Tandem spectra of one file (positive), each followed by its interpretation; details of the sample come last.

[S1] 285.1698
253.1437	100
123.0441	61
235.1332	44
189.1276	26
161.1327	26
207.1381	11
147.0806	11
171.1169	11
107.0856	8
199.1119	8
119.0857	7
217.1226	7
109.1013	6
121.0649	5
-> Likely formula C15H24O5 ([M+H]+, ion C15H25O5+). Retention 513 s.
Assigned peaks: 107.0856: C8H11+ (C7H14O5 lost); 109.1013: C8H13+ (C7H12O5 lost); 119.0857: C9H11+ (C6H14O5 lost); 121.0649: C8H9O+ (C7H16O4 lost); 123.0441: C7H7O2+ (C8H18O3 lost); 147.0806: C10H11O+ (C5H14O4 lost); 161.1327: C12H17+ (C3H8O5 lost); 171.1169: C13H15+ (C2H10O5 lost); 189.1276: C13H17O+ (C2H8O4 lost); 199.1119: C14H15O+ (CH10O4 lost); 207.1381: C13H19O2+ (C2H6O3 lost); 217.1226: C14H17O2+ (CH8O3 lost); 235.1332: C14H19O3+ (CH6O2 lost); 253.1437: C14H21O4+ (CH4O lost)

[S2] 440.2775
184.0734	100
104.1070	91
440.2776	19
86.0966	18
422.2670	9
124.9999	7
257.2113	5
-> Level 3: LPC 12:0 | C20H42NO7P | [M+H]+. Retention 514 s.
Assigned peaks: 86.0966: C5H12N+; 104.1070: C5H14NO+; 124.9999: C2H6O4P+; 184.0734: C5H15NO4P+; 257.2113: C15H29O3+ (C5H14NO4P lost); 422.2670: C20H41NO6P+ (H2O lost); 440.2776: C20H43NO7P+ precursor

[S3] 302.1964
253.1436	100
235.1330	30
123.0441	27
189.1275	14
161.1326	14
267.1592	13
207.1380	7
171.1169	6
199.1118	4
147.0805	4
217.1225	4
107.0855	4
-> The ion is C15H28NO5+. Retention 514 s.
Assigned peaks: 123.0441: C7H7O2+ (C8H21NO3 lost); 147.0805: C10H11O+ (C5H17NO4 lost); 161.1326: C12H17+ (C3H11NO5 lost); 171.1169: C13H15+ (C2H13NO5 lost); 189.1275: C13H17O+ (C2H11NO4 lost); 199.1118: C14H15O+ (CH13NO4 lost); 207.1380: C13H19O2+ (C2H9NO3 lost); 217.1225: C14H17O2+ (CH11NO3 lost); 235.1330: C14H19O3+ (CH9NO2 lost); 253.1436: C14H21O4+ (CH7NO lost); 267.1592: C15H23O4+ (H2O + NH3 lost)

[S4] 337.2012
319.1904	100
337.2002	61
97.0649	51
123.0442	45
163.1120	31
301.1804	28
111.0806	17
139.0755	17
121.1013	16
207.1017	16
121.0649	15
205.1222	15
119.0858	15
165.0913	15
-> The ion is C19H29O5+. Retention 515 s.
Assigned peaks: 97.0649: C6H9O+; 111.0806: C7H11O+; 119.0858: C9H11+; 121.0649: C8H9O+; 121.1013: C9H13+; 123.0442: C7H7O2+; 139.0755: C8H11O2+ (C11H18O3 lost); 163.1120: C11H15O+ (C8H14O4 lost); 165.0913: C10H13O2+ (C9H16O3 lost); 205.1222: C13H17O2+ (C6H12O3 lost); 207.1017: C12H15O3+ (C7H14O2 lost); 301.1804: C19H25O3+ (2 H2O lost); 319.1904: C19H27O4+ (H2O lost); 337.2002: C19H29O5+ precursor

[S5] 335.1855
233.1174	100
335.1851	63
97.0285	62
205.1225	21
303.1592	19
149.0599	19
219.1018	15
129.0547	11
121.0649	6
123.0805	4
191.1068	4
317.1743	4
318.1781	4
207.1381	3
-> The ion is C19H27O5+. Retention 516 s.
Assigned peaks: 97.0285: C5H5O2+; 121.0649: C8H9O+; 123.0805: C8H11O+; 129.0547: C6H9O3+; 149.0599: C9H9O2+ (C10H18O3 lost); 191.1068: C12H15O2+ (C7H12O3 lost); 205.1225: C13H17O2+ (C6H10O3 lost); 219.1018: C13H15O3+ (C6H12O2 lost); 233.1174: C14H17O3+ (C5H10O2 lost); 303.1592: C18H23O4+ (CH4O lost); 335.1851: C19H27O5+ precursor

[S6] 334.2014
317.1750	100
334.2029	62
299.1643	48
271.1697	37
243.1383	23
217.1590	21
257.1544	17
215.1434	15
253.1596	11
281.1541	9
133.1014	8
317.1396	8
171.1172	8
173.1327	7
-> Likely formula C19H24O4 ([M+NH4]+, ion C19H28NO4+). Retention 516 s.
Assigned peaks: 133.1014: C10H13+; 171.1172: C13H15+ (C6H13NO4 lost); 173.1327: C13H17+ (C6H11NO4 lost); 215.1434: C15H19O+ (C4H9NO3 lost); 217.1590: C15H21O+ (C4H7NO3 lost); 243.1383: C16H19O2+ (C3H9NO2 lost); 253.1596: C18H21O+ (CH7NO3 lost); 257.1544: C17H21O2+ (C2H7NO2 lost); 271.1697: C18H23O2+ (CH5NO2 lost); 281.1541: C19H21O2+ (2 H2O + NH3 lost); 299.1643: C19H23O3+ (H2O + NH3 lost); 317.1750: C19H25O4+ (NH3 lost); 334.2029: C19H28NO4+ precursor

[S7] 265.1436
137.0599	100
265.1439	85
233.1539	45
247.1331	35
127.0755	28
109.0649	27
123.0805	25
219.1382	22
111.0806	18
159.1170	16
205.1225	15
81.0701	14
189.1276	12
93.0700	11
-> The ion is C15H21O4+. Retention 517 s.
Assigned peaks: 81.0701: C6H9+ (C9H12O4 lost); 93.0700: C7H9+ (C8H12O4 lost); 109.0649: C7H9O+ (C8H12O3 lost); 111.0806: C7H11O+ (C8H10O3 lost); 123.0805: C8H11O+ (C7H10O3 lost); 127.0755: C7H11O2+ (C8H10O2 lost); 137.0599: C8H9O2+ (C7H12O2 lost); 159.1170: C12H15+ (C3H6O4 lost); 189.1276: C13H17O+ (C2H4O3 lost); 205.1225: C13H17O2+ (C2H4O2 lost); 219.1382: C14H19O2+ (CH2O2 lost); 247.1331: C15H19O3+ (H2O lost); 265.1439: C15H21O4+ precursor

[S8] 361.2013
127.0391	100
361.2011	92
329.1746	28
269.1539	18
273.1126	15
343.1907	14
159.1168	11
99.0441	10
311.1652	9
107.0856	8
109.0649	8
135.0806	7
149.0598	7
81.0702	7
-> The ion is C21H29O5+. Retention 518 s.
Assigned peaks: 81.0702: C6H9+; 99.0441: C5H7O2+; 107.0856: C8H11+; 109.0649: C7H9O+; 127.0391: C6H7O3+; 135.0806: C9H11O+; 149.0598: C9H9O2+; 159.1168: C12H15+; 269.1539: C18H21O2+ (C3H8O3 lost); 273.1126: C16H17O4+ (C5H12O lost); 311.1652: C20H23O3+ (CH6O2 lost); 329.1746: C20H25O4+ (CH4O lost); 343.1907: C21H27O4+ (H2O lost); 361.2011: C21H29O5+ precursor

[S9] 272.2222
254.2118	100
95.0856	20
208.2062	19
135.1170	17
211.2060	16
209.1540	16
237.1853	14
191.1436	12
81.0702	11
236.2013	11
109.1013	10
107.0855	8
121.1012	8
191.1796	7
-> Likely formula C15H29NO3 ([M+H]+, ion C15H30NO3+). Retention 520 s.
Assigned peaks: 81.0702: C6H9+ (C9H21NO3 lost); 95.0856: C7H11+ (C8H19NO3 lost); 107.0855: C8H11+ (C7H19NO3 lost); 109.1013: C8H13+ (C7H17NO3 lost); 121.1012: C9H13+ (C6H17NO3 lost); 135.1170: C10H15+ (C5H15NO3 lost); 191.1436: C13H19O+ (C2H11NO2 lost); 191.1796: C14H23+ (CH7NO3 lost); 208.2062: C14H26N+ (CH2O2 + H2O lost); 209.1540: C13H21O2+ (C2H9NO lost); 211.2060: C14H27O+ (CH3NO2 lost); 236.2013: C15H26NO+ (2 H2O lost); 237.1853: C15H25O2+ (H2O + NH3 lost); 254.2118: C15H28NO2+ (H2O lost)
Structure candidates for C15H29NO3 [M+H]+, most likely first: 15-amino-15-oxopentadecanoic acid, NC(=O)CCCCCCCCCCCCCC(=O)O (in silico) 0.16; none of these 0.84

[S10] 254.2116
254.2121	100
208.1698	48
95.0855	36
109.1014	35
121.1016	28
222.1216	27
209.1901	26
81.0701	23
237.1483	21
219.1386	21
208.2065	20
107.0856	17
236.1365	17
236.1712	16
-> The ion is C15H28NO2+. Retention 520 s.
Assigned peaks: 81.0701: C6H9+ (C9H19NO2 lost); 95.0855: C7H11+ (C8H17NO2 lost); 107.0856: C8H11+ (C7H17NO2 lost); 109.1014: C8H13+ (C7H15NO2 lost); 121.1016: C9H13+ (C6H15NO2 lost); 208.1698: C13H22NO+ (C2H6O lost); 208.2065: C14H26N+ (CH2O2 lost); 209.1901: C14H25O+ (CH3NO lost); 254.2121: C15H28NO2+ precursor

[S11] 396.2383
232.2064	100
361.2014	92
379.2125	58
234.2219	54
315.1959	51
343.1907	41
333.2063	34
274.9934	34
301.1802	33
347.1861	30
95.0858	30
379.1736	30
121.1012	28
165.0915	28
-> The ion is C21H34NO6+. Retention 520 s.
Assigned peaks: 95.0858: C7H11+; 121.1012: C9H13+; 165.0915: C10H13O2+; 232.2064: C16H26N+ (C5H8O6 lost); 234.2219: C16H28N+ (C5H6O6 lost); 301.1802: C19H25O3+ (C2H9NO3 lost); 315.1959: C20H27O3+ (CH7NO3 lost); 333.2063: C20H29O4+ (CH5NO2 lost); 343.1907: C21H27O4+ (2 H2O + NH3 lost); 347.1861: C20H27O5+ (CH7NO lost); 361.2014: C21H29O5+ (H2O + NH3 lost); 379.2125: C21H31O6+ (NH3 lost)

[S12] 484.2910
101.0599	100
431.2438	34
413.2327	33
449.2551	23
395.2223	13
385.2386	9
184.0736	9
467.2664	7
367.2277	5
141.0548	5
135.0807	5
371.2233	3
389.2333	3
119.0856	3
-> Likely formula C25H38O8 ([M+NH4]+, ion C25H42NO8+). Retention 520 s.
Assigned peaks: 101.0599: C5H9O2+; 135.0807: C9H11O+; 141.0548: C7H9O3+; 367.2277: C24H31O3+ (CH11NO5 lost); 385.2386: C24H33O4+ (CH9NO4 lost); 395.2223: C25H31O4+ (H11NO4 lost); 413.2327: C25H33O5+ (H9NO3 lost); 431.2438: C25H35O6+ (2 H2O + NH3 lost); 449.2551: C25H37O7+ (H2O + NH3 lost)

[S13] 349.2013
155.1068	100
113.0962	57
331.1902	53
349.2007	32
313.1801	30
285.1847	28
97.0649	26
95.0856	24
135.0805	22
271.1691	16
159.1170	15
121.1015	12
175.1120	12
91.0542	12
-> Likely formula C20H28O5 ([M+H]+, ion C20H29O5+). Retention 521 s.
Assigned peaks: 91.0542: C7H7+; 95.0856: C7H11+; 97.0649: C6H9O+; 113.0962: C7H13O+; 121.1015: C9H13+; 135.0805: C9H11O+; 155.1068: C9H15O2+ (C11H14O3 lost); 159.1170: C12H15+ (C8H14O5 lost); 175.1120: C12H15O+ (C8H14O4 lost); 271.1691: C18H23O2+ (C2H6O3 lost); 285.1847: C19H25O2+ (CH2O2 + H2O lost); 313.1801: C20H25O3+ (2 H2O lost); 331.1902: C20H27O4+ (H2O lost); 349.2007: C20H29O5+ precursor

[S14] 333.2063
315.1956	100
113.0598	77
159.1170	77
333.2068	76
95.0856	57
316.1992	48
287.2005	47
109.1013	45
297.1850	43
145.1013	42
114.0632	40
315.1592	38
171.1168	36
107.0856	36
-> The ion is C20H29O4+. Possibly an in-source product of S11. Retention 521 s.
Assigned peaks: 95.0856: C7H11+; 107.0856: C8H11+; 109.1013: C8H13+; 113.0598: C6H9O2+; 145.1013: C11H13+ (C9H16O4 lost); 159.1170: C12H15+ (C8H14O4 lost); 171.1168: C13H15+ (C7H14O4 lost); 287.2005: C19H27O2+ (CH2O2 lost); 297.1850: C20H25O2+ (2 H2O lost); 315.1956: C20H27O3+ (H2O lost); 333.2068: C20H29O4+ precursor

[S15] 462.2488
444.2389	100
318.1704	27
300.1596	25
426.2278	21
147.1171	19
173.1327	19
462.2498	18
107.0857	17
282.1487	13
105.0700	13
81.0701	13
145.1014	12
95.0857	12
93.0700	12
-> Likely formula C25H35NO7 ([M+H]+, ion C25H36NO7+). Retention 524 s.
Assigned peaks: 81.0701: C6H9+; 93.0700: C7H9+; 95.0857: C7H11+; 105.0700: C8H9+; 107.0857: C8H11+; 145.1014: C11H13+; 147.1171: C11H15+; 173.1327: C13H17+; 282.1487: C18H20NO2+ (C7H16O5 lost); 300.1596: C18H22NO3+ (C7H14O4 lost); 318.1704: C18H24NO4+ (C7H12O3 lost); 426.2278: C25H32NO5+ (2 H2O lost); 444.2389: C25H34NO6+ (H2O lost); 462.2498: C25H36NO7+ precursor

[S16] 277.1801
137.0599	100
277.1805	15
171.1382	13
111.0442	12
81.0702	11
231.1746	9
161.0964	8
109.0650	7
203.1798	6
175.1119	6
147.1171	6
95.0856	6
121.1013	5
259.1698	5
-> The ion is C17H25O3+. Retention 525 s.
Assigned peaks: 81.0702: C6H9+ (C11H16O3 lost); 95.0856: C7H11+ (C10H14O3 lost); 109.0650: C7H9O+ (C10H16O2 lost); 111.0442: C6H7O2+ (C11H18O lost); 121.1013: C9H13+ (C8H12O3 lost); 137.0599: C8H9O2+ (C9H16O lost); 147.1171: C11H15+ (C6H10O3 lost); 161.0964: C11H13O+ (C6H12O2 lost); 171.1382: C10H19O2+ (C7H6O lost); 175.1119: C12H15O+ (C5H10O2 lost); 203.1798: C15H23+ (C2H2O3 lost); 231.1746: C16H23O+ (CH2O2 lost); 259.1698: C17H23O2+ (H2O lost); 277.1805: C17H25O3+ precursor

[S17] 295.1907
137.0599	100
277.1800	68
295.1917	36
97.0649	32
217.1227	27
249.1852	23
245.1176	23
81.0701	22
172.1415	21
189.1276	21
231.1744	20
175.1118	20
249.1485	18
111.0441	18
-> Likely formula C17H26O4 ([M+H]+, ion C17H27O4+). Retention 526 s.
Assigned peaks: 81.0701: C6H9+; 97.0649: C6H9O+ (C11H18O3 lost); 111.0441: C6H7O2+ (C11H20O2 lost); 137.0599: C8H9O2+ (C9H18O2 lost); 175.1118: C12H15O+ (C5H12O3 lost); 189.1276: C13H17O+ (C4H10O3 lost); 217.1227: C14H17O2+ (C3H10O2 lost); 231.1744: C16H23O+ (CH2O2 + H2O lost); 249.1485: C15H21O3+ (C2H6O lost); 249.1852: C16H25O2+ (CH2O2 lost); 277.1800: C17H25O3+ (H2O lost); 295.1917: C17H27O4+ precursor

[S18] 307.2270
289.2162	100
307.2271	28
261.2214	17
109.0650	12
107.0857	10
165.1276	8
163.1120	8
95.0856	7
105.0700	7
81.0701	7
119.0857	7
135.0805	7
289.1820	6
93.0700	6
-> The ion is C19H31O3+. Retention 527 s.
Assigned peaks: 81.0701: C6H9+; 93.0700: C7H9+; 95.0856: C7H11+; 105.0700: C8H9+; 107.0857: C8H11+; 109.0650: C7H9O+ (C12H22O2 lost); 119.0857: C9H11+ (C10H20O3 lost); 135.0805: C9H11O+ (C10H20O2 lost); 163.1120: C11H15O+ (C8H16O2 lost); 165.1276: C11H17O+ (C8H14O2 lost); 261.2214: C18H29O+ (CH2O2 lost); 289.2162: C19H29O2+ (H2O lost); 307.2271: C19H31O3+ precursor
Structure candidates for C19H30O3 [M+H]+, most likely first: 9-(3-methyl-5-pentylfuran-2-yl)non-8-enoic acid, CCCCCc1cc(C)c(C=CCCCCCCC(=O)O)o1 0.17; none of these 0.83

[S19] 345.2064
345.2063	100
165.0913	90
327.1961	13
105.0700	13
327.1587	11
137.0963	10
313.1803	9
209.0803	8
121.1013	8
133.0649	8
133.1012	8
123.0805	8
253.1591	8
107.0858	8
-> The ion is C21H29O4+. Retention 527 s.
Assigned peaks: 105.0700: C8H9+; 107.0858: C8H11+; 121.1013: C9H13+; 123.0805: C8H11O+; 133.0649: C9H9O+; 133.1012: C10H13+; 137.0963: C9H13O+; 165.0913: C10H13O2+ (C11H16O2 lost); 209.0803: C11H13O4+ (C10H16 lost); 253.1591: C18H21O+ (C3H8O3 lost); 313.1803: C20H25O3+ (CH4O lost); 327.1961: C21H27O3+ (H2O lost); 345.2063: C21H29O4+ precursor

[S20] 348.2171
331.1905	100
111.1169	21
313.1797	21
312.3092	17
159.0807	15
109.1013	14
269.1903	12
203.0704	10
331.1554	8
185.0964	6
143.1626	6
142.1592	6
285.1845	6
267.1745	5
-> The ion is C20H30NO4+. Retention 531 s.
Assigned peaks: 109.1013: C8H13+; 111.1169: C8H15+; 159.0807: C11H11O+ (C9H19NO3 lost); 185.0964: C13H13O+ (C7H17NO3 lost); 203.0704: C12H11O3+ (C8H19NO lost); 267.1745: C19H23O+ (CH7NO3 lost); 269.1903: C19H25O+ (CH5NO3 lost); 285.1845: C19H25O2+ (CH5NO2 lost); 313.1797: C20H25O3+ (H2O + NH3 lost); 331.1905: C20H27O4+ (NH3 lost)

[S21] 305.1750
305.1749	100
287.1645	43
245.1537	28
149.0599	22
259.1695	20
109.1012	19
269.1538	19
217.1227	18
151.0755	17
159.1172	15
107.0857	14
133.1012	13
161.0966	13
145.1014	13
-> Level 3: related to the [M+H]+ ion of parthenolide, C=C1C(=O)OC2C1CCC(C)=CCCC1(C)OC21, with +C3H4O (+56.0262 Da). So [M+H]+ of C18H24O4. The formula is firmer than the structure. Retention 531 s.
Assigned peaks: 107.0857: C8H11+ (C10H14O4 lost); 109.1012: C8H13+ (C10H12O4 lost); 133.1012: C10H13+ (C8H12O4 lost); 145.1014: C11H13+ (C7H12O4 lost); 151.0755: C9H11O2+ (C9H14O2 lost); 159.1172: C12H15+ (C6H10O4 lost); 161.0966: C11H13O+ (C7H12O3 lost); 217.1227: C14H17O2+ (C4H8O2 lost); 245.1537: C16H21O2+ (C2H4O2 lost); 259.1695: C17H23O2+ (CH2O2 lost); 269.1538: C18H21O2+ (2 H2O lost); 287.1645: C18H23O3+ (H2O lost); 305.1749: C18H25O4+ precursor

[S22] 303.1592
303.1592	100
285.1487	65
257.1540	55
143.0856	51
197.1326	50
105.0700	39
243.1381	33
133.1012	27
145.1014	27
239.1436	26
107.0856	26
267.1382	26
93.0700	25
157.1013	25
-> The ion is C18H23O4+. Retention 531 s.
Assigned peaks: 93.0700: C7H9+; 105.0700: C8H9+ (C10H14O4 lost); 107.0856: C8H11+ (C10H12O4 lost); 133.1012: C10H13+ (C8H10O4 lost); 143.0856: C11H11+ (C7H12O4 lost); 145.1014: C11H13+ (C7H10O4 lost); 157.1013: C12H13+ (C6H10O4 lost); 197.1326: C15H17+ (C3H6O4 lost); 239.1436: C17H19O+ (CH2O2 + H2O lost); 243.1381: C16H19O2+ (C2H4O2 lost); 257.1540: C17H21O2+ (CH2O2 lost); 267.1382: C18H19O2+ (2 H2O lost); 285.1487: C18H21O3+ (H2O lost); 303.1592: C18H23O4+ precursor

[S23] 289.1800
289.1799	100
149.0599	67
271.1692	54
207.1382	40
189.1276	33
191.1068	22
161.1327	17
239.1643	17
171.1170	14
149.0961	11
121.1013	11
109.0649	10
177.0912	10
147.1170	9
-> The ion is C18H25O3+. Retention 532 s.
Assigned peaks: 109.0649: C7H9O+ (C11H16O2 lost); 121.1013: C9H13+ (C9H12O3 lost); 147.1170: C11H15+ (C7H10O3 lost); 149.0599: C9H9O2+ (C9H16O lost); 149.0961: C10H13O+ (C8H12O2 lost); 161.1327: C12H17+ (C6H8O3 lost); 171.1170: C13H15+ (C5H10O3 lost); 177.0912: C11H13O2+ (C7H12O lost); 189.1276: C13H17O+ (C5H8O2 lost); 191.1068: C12H15O2+ (C6H10O lost); 207.1382: C13H19O2+ (C5H6O lost); 239.1643: C14H23O3+ (C4H2 lost); 271.1692: C18H23O2+ (H2O lost); 289.1799: C18H25O3+ precursor

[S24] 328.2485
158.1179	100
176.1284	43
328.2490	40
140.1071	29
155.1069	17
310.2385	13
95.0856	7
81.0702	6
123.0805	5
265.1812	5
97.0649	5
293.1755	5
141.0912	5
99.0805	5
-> [M+H]+ of C18H33NO4; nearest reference CC(C)CC1NC(=O)CCCCCCCC(C)OC(=O)CC1O, or a close isomer. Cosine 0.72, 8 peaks. Retention 532 s.
Assigned peaks: 123.0805: C8H11O+; 140.1071: C8H14NO+ (C10H20O3 lost); 158.1179: C8H16NO2+ (C10H18O2 lost); 176.1284: C8H18NO3+ (C10H16O lost); 310.2385: C18H32NO3+ (H2O lost); 328.2490: C18H34NO4+ precursor

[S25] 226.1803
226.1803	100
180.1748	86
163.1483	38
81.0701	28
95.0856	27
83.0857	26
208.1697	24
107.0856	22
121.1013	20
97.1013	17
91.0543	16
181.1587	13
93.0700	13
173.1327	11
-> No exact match. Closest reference: Brassylic acid, O=C(O)CCCCCCCCCCCC(=O)O ([M+H-H2O]+ 227.1642), shifted by -0.9840 (+HN -O). That gives C13H24NO2+. Most simply O replaced by NH (such as acid to amide), position undetermined. The formula is firmer than the structure. Retention 535 s.
Assigned peaks: 81.0701: C6H9+ (C7H15NO2 lost); 83.0857: C6H11+ (C7H13NO2 lost); 91.0543: C7H7+ (C6H17NO2 lost); 93.0700: C7H9+ (C6H15NO2 lost); 95.0856: C7H11+ (C6H13NO2 lost); 97.1013: C7H13+ (C6H11NO2 lost); 107.0856: C8H11+ (C5H13NO2 lost); 121.1013: C9H13+ (C4H11NO2 lost); 163.1483: C12H19+ (CH5NO2 lost); 173.1327: C13H17+ (2 H2O + NH3 lost); 180.1748: C12H22N+ (CH2O2 lost); 181.1587: C12H21O+ (CH3NO lost); 208.1697: C13H22NO+ (H2O lost); 226.1803: C13H24NO2+ precursor

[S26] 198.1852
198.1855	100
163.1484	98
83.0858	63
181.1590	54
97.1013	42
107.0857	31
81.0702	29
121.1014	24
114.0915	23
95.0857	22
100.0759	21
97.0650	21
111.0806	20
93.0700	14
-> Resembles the [M+H-H2O]+ spectrum of 3-hydroxylauric acid (CCCCCCCCCC(O)CC(=O)O, m/z 199.1693); the precursor differs by +HN -O. That gives C12H24NO+. Probably O replaced by NH (such as acid to amide); the site is not known. Retention 536 s.
Assigned peaks: 81.0702: C6H9+ (C6H15NO lost); 83.0858: C6H11+ (C6H13NO lost); 93.0700: C7H9+ (C5H15NO lost); 95.0857: C7H11+ (C5H13NO lost); 97.0650: C6H9O+ (C6H15N lost); 97.1013: C7H13+ (C5H11NO lost); 100.0759: C5H10NO+ (C7H14 lost); 107.0857: C8H11+ (C4H13NO lost); 111.0806: C7H11O+ (C5H13N lost); 114.0915: C6H12NO+ (C6H12 lost); 121.1014: C9H13+ (C3H11NO lost); 163.1484: C12H19+ (H2O + NH3 lost); 181.1590: C12H21O+ (NH3 lost); 198.1855: C12H24NO+ precursor

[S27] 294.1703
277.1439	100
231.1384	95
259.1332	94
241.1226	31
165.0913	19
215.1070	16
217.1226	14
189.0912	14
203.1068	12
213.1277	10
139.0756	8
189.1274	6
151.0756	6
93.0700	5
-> Likely formula C16H20O4 ([M+NH4]+, ion C16H24NO4+). Retention 539 s.
Assigned peaks: 93.0700: C7H9+; 139.0756: C8H11O2+ (C8H13NO2 lost); 151.0756: C9H11O2+ (C7H13NO2 lost); 165.0913: C10H13O2+ (C6H11NO2 lost); 189.0912: C12H13O2+ (C4H11NO2 lost); 189.1274: C13H17O+ (C3H7NO3 lost); 203.1068: C13H15O2+ (C3H9NO2 lost); 213.1277: C15H17O+ (CH7NO3 lost); 215.1070: C14H15O2+ (C2H9NO2 lost); 217.1226: C14H17O2+ (C2H7NO2 lost); 231.1384: C15H19O2+ (CH5NO2 lost); 241.1226: C16H17O2+ (2 H2O + NH3 lost); 259.1332: C16H19O3+ (H2O + NH3 lost); 277.1439: C16H21O4+ (NH3 lost)
Structure candidates for C16H20O4 [M+NH4]+, most likely first: CC1=C(C)C(=O)C(CCC2(C)CCC(=O)O2)=C(C)C1=O 0.24; CC(=CCC1=C(C)C(=O)C(C)=C(C)C1=O)CCC(=O)O 0.16; none of these 0.60

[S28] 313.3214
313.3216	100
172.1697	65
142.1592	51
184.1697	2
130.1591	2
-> Likely formula C19H40N2O ([M+H]+, ion C19H41N2O+). Likely class: Carboxylic acids and derivatives. Retention 540 s.
Assigned peaks: 142.1592: C9H20N+ (C10H21NO lost); 172.1697: C10H22NO+ (C9H19N lost); 313.3216: C19H41N2O+ precursor
Structure candidates for C19H40N2O [M+H]+, most likely first: CCCCCCCCNCCC(=O)NCCCCCCCC (in silico) 0.10; none of these 0.90

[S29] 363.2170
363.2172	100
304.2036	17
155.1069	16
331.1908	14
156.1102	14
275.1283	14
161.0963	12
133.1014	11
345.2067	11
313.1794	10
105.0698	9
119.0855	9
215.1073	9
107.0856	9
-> Likely formula C21H30O5 ([M+H]+, ion C21H31O5+). Retention 541 s.
Assigned peaks: 105.0698: C8H9+; 107.0856: C8H11+; 119.0855: C9H11+; 133.1014: C10H13+; 155.1069: C9H15O2+; 161.0963: C11H13O+; 215.1073: C14H15O2+ (C7H16O3 lost); 275.1283: C16H19O4+ (C5H12O lost); 304.2036: C19H28O3+•; 313.1794: C20H25O3+ (CH6O2 lost); 331.1908: C20H27O4+ (CH4O lost); 345.2067: C21H29O4+ (H2O lost); 363.2172: C21H31O5+ precursor

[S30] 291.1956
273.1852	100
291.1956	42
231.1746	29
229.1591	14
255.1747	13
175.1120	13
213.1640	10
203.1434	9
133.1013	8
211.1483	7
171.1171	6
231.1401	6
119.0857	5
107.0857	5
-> Likely formula C18H26O3 ([M+H]+, ion C18H27O3+). Retention 541 s.
Assigned peaks: 107.0857: C8H11+ (C10H16O3 lost); 119.0857: C9H11+ (C9H16O3 lost); 133.1013: C10H13+ (C8H14O3 lost); 171.1171: C13H15+ (C5H12O3 lost); 175.1120: C12H15O+ (C6H12O2 lost); 203.1434: C14H19O+ (C4H8O2 lost); 211.1483: C16H19+ (C2H8O3 lost); 213.1640: C16H21+ (C2H6O3 lost); 229.1591: C16H21O+ (C2H6O2 lost); 231.1746: C16H23O+ (C2H4O2 lost); 255.1747: C18H23O+ (2 H2O lost); 273.1852: C18H25O2+ (H2O lost); 291.1956: C18H27O3+ precursor

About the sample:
Source given for the study: Ocean Environmental Samples
Instrument: Q Exactive
Sample metadata: method: Q Exactive LC-MS
Data set: 220420 PlumesBlooms EnvMetabOrbi
MassIVE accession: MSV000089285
